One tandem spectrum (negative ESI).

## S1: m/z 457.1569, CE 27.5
(59.0139, 76) "C2H3O2-", (71.0139, 54) "C3H3O2-", (71.0503, 19) "C4H7O-", (85.0298, 9) "C4H5O2-", (87.0087, 5) "C3H3O3-", (89.0246, 71) "C3H5O3-", (97.0296, 5) "C5H5O2-", (101.0247, 25) "C4H5O3-", (113.0246, 27) "C5H5O3-", (115.0402, 53) "C5H7O3-", (119.0352, 25) "C4H7O4-", (121.0297, 10) "C7H5O2-", (131.0350, 6) "C5H7O4-", (143.0350, 6) "C6H7O4-", (161.0461, 7) "C6H9O5-", (179.0565, 33) "C6H11O6-", (341.1091, 100) "C12H21O11-", (342.1114, 6)
-> Ion formula C17H29O14-; adduct and structure open. Confidence 0.98.

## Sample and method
Source given for the study: Clematis chinensis
Acquired on: Q Exactive
Dataset: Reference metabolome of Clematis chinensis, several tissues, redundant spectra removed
